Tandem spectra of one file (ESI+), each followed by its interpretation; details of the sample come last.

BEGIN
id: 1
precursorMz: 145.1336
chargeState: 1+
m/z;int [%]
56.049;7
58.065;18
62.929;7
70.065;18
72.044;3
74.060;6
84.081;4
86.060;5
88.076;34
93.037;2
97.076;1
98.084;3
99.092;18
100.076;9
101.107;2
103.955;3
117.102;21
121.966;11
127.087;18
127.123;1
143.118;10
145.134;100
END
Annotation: Likely formula C7H16N2O ([M+H]+, ion C7H17N2O+). Confidence 0.99. It comes off at 11.3 min. Energy setting: 35.
Structure candidates for C7H16N2O [M+H]+, most likely first: 2-(4-methylpiperazin-1-yl)ethanol, CN1CCN(CCO)CC1 0.50 | 2-(1,4-diazepan-1-yl)ethanol, OCCN1CCCNCC1 0.09 | none of these 0.41
Annotated peaks: 56.049 = C3H6N+ | 58.065 = C3H8N+ | 70.065 = C4H8N+ | 72.044 = C3H6NO+ | 74.060 = C3H8NO+ | 84.081 = C5H10N+ | 86.060 = C4H8NO+ | 88.076 = C4H10NO+ | 99.092 = C5H11N2+ | 100.076 = C5H10NO+ | 101.107 = C5H13N2+ | 117.102 = C5H13N2O+ | 145.134 = precursor

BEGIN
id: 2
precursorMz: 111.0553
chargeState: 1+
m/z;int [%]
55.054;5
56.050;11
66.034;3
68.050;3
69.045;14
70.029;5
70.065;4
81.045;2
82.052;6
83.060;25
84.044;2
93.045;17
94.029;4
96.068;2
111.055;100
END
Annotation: Ion formula C5H7N2O+; adduct and structure open. Confidence 1.00. It comes off at 11.4 min. Energy setting: 35.
Annotated peaks: 55.054 = C4H7+ | 56.050 = C3H6N+ | 66.034 = C4H4N+ | 68.050 = C4H6N+ | 69.045 = C3H5N2+ | 70.029 = C3H4NO+ | 81.045 = C4H5N2+ | 83.060 = C4H7N2+ | 84.044 = C4H6NO+ | 93.045 = C5H5N2+ | 94.029 = C5H4NO+ | 111.055 = precursor

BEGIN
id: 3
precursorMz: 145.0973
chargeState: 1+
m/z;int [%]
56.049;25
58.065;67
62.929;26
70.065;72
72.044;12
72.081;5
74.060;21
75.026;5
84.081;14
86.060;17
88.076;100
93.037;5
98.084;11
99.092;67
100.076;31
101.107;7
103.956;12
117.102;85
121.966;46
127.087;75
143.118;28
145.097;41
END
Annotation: Likely formula C6H12N2O2 ([M+H]+, ion C6H13N2O2+). Class: Carboxylic acids and derivatives. Confidence 0.97. It comes off at 11.5 min. Energy setting: 35.
Structure candidates for C6H12N2O2 [M+H]+, most likely first: 1-(2-hydroxyethyl)piperazin-2-one, O=C1CNCCN1CCO 0.34 | 4-(2-hydroxyethyl)piperazin-2-one, O=C1CN(CCO)CCN1 0.10 | none of these 0.56
Annotated peaks: 56.049 = C3H6N+ | 58.065 = C3H8N+ | 70.065 = C4H8N+ | 72.044 = C3H6NO+ | 72.081 = C4H10N+ | 74.060 = C3H8NO+ | 84.081 = C5H10N+ | 86.060 = C4H8NO+ | 88.076 = C4H10NO+ | 99.092 = C5H11N2+ | 100.076 = C5H10NO+ | 101.107 = C5H13N2+ | 117.102 = C5H13N2O+ | 127.087 = C6H11N2O+ | 145.097 = precursor

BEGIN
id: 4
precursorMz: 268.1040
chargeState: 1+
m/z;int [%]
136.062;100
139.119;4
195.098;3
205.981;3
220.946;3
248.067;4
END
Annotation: Ion formula C10H14N5O4+; adduct and structure open. Confidence 0.97. It comes off at 12.4 min. Energy setting: 35.
Structure candidates for C10H13N5O4 [M+H]+, most likely first: 2-(hydroxymethyl)-5-(2-imino-1H-purin-9-yl)oxolane-3,4-diol, N=c1nc2c(c[nH]1)ncn2C1OC(CO)C(O)C1O 0.11 | Adenosine, Nc1ncnc2c1ncn2C1OC(CO)C(O)C1O 0.07 | 2-(6-aminopurin-9-yl)oxane-3,4,5-triol, Nc1ncnc2c1ncn2C1OCC(O)C(O)C1O 0.07 | none of these 0.75
Annotated peaks: 136.062 = C5H6N5+

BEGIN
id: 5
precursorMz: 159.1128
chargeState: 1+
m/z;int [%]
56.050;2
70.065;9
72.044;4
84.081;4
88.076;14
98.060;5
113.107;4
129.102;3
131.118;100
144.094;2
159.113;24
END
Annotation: Ion formula C7H15N2O2+; adduct and structure open. Class: Diazinanes. Confidence 1.00. It comes off at 12.9 min. Energy setting: 35.
Annotated peaks: 70.065 = C4H8N+ | 88.076 = C4H10NO+ | 98.060 = C5H8NO+ | 131.118 = C6H15N2O+ | 159.113 = precursor

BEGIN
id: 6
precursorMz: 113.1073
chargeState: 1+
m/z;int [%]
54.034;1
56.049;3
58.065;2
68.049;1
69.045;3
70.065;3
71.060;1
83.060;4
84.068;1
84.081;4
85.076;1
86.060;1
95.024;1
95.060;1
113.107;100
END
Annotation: Ion formula C6H13N2+; adduct and structure open. Confidence 1.00. It comes off at 13.1 min. Energy setting: 35.
Annotated peaks: 54.034 = C3H4N+ | 56.049 = C3H6N+ | 58.065 = C3H8N+ | 68.049 = C4H6N+ | 69.045 = C3H5N2+ | 70.065 = C4H8N+ | 71.060 = C3H7N2+ | 83.060 = C4H7N2+ | 84.081 = C5H10N+ | 85.076 = C4H9N2+ | 113.107 = precursor

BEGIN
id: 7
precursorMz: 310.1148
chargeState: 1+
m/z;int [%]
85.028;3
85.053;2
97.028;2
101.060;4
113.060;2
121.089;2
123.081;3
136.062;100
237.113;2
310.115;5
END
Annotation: Likely formula C12H15N5O5 ([M+H]+, ion C12H16N5O5+). Class: Purine nucleosides. Confidence 0.97. It comes off at 13.3 min. Energy setting: 35.
Structure candidates for C12H15N5O5 [M+H]+, most likely first: CC(=O)OCC1OC(n2cnc3c(N)ncnc32)C(O)C1O 0.22 | none of these 0.78
Annotated peaks: 136.062 = C5H6N5+ | 310.115 = precursor

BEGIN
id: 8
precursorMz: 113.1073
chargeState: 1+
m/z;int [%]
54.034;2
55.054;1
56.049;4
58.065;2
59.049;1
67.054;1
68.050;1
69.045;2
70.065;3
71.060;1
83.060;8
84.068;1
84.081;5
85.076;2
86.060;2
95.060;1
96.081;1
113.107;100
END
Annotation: Ion formula C6H13N2+; adduct and structure open. Class: Diazinanes. Confidence 1.00. It comes off at 13.5 min. Energy setting: 35.
Annotated peaks: 54.034 = C3H4N+ | 55.054 = C4H7+ | 56.049 = C3H6N+ | 58.065 = C3H8N+ | 67.054 = C5H7+ | 68.050 = C4H6N+ | 69.045 = C3H5N2+ | 70.065 = C4H8N+ | 71.060 = C3H7N2+ | 83.060 = C4H7N2+ | 84.081 = C5H10N+ | 85.076 = C4H9N2+ | 96.081 = C6H10N+ | 113.107 = precursor

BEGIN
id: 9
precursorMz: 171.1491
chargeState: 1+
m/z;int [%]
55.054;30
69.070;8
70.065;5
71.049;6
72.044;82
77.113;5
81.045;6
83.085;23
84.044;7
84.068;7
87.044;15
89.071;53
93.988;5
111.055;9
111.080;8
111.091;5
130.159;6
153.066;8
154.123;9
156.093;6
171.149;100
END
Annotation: Likely formula C9H18N2O ([M+H]+, ion C9H19N2O+). Confidence 0.93. It comes off at 13.5 min. Energy setting: 35.
Structure candidates for C9H18N2O [M+H]+, most likely first: 3-Cyclohexyl-1,1-dimethylurea, CN(C)C(=O)NC1CCCCC1 0.50 | none of these 0.50
Annotated peaks: 55.054 = C4H7+ | 69.070 = C5H9+ | 70.065 = C4H8N+ | 71.049 = C4H7O+ | 72.044 = C3H6NO+ | 81.045 = C4H5N2+ | 83.085 = C6H11+ | 84.044 = C4H6NO+ | 89.071 = C3H9N2O+ | 111.080 = C7H11O+ | 111.091 = C6H11N2+ | 154.123 = C9H16NO+ | 171.149 = precursor

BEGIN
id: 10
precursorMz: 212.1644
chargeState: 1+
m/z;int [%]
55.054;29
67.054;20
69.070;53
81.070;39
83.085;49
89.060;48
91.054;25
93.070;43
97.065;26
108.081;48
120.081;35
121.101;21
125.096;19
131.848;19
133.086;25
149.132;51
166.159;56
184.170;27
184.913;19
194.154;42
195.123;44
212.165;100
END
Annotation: Ion formula C12H22NO2+; adduct and structure open. Confidence 0.98. It comes off at 13.7 min. Energy setting: 35.
Annotated peaks: 55.054 = C4H7+ | 67.054 = C5H7+ | 69.070 = C5H9+ | 81.070 = C6H9+ | 83.085 = C6H11+ | 91.054 = C7H7+ | 93.070 = C7H9+ | 97.065 = C6H9O+ | 108.081 = C7H10N+ | 121.101 = C9H13+ | 125.096 = C8H13O+ | 149.132 = C11H17+ | 166.159 = C11H20N+ | 184.170 = C11H22NO+ | 194.154 = C12H20NO+ | 212.165 = precursor

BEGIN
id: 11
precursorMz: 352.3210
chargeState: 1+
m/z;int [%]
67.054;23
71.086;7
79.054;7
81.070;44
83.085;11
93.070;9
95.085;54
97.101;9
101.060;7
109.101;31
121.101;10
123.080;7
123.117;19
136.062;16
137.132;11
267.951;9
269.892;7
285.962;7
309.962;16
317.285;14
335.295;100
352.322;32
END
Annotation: Ion formula C22H42NO2+; adduct and structure open. Confidence 1.00. It comes off at 14.7 min. Energy setting: 35.
Annotated peaks: 67.054 = C5H7+ | 71.086 = C5H11+ | 79.054 = C6H7+ | 81.070 = C6H9+ | 83.085 = C6H11+ | 93.070 = C7H9+ | 95.085 = C7H11+ | 97.101 = C7H13+ | 101.060 = C5H9O2+ | 109.101 = C8H13+ | 121.101 = C9H13+ | 123.080 = C8H11O+ | 123.117 = C9H15+ | 137.132 = C10H17+ | 317.285 = C22H37O+ | 335.295 = C22H39O2+ | 352.322 = precursor

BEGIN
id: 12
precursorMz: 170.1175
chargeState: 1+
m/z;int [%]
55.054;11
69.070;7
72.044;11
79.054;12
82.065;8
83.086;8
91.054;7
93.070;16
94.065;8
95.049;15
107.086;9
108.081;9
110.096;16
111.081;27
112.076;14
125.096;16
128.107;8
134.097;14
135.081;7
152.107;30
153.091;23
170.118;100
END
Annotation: Likely formula C9H15NO2 ([M+H]+, ion C9H16NO2+). Confidence 0.70. It comes off at 14.7 min. Energy setting: 35.
Annotated peaks: 55.054 = C4H7+ | 69.070 = C5H9+ | 72.044 = C3H6NO+ | 79.054 = C6H7+ | 82.065 = C5H8N+ | 83.086 = C6H11+ | 91.054 = C7H7+ | 93.070 = C7H9+ | 94.065 = C6H8N+ | 95.049 = C6H7O+ | 107.086 = C8H11+ | 108.081 = C7H10N+ | 110.096 = C7H12N+ | 111.081 = C7H11O+ | 112.076 = C6H10NO+ | 125.096 = C8H13O+ | 128.107 = C7H14NO+ | 134.097 = C9H12N+ | 135.081 = C9H11O+ | 152.107 = C9H14NO+ | 153.091 = C9H13O2+ | 170.118 = precursor

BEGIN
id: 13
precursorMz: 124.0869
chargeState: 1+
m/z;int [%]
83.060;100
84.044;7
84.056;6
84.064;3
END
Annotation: Ion formula C6H10N3+; adduct and structure open. Confidence 1.00. It comes off at 15.0 min. Energy setting: 35.
Annotated peaks: 83.060 = C4H7N2+ | 84.056 = C3H6N3+

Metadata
Species: Homo sapiens
MS platform: Thermo Orbitrap Fusion Lumos Tribrid
Study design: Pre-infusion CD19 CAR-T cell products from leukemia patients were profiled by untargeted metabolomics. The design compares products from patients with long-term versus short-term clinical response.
Sample: material: pre-infusion CD19 CAR-T cells; method: HILIC positive mode; clinical group: leukemia; sample source: CAR-T cells; outcome: Long term responders
Title: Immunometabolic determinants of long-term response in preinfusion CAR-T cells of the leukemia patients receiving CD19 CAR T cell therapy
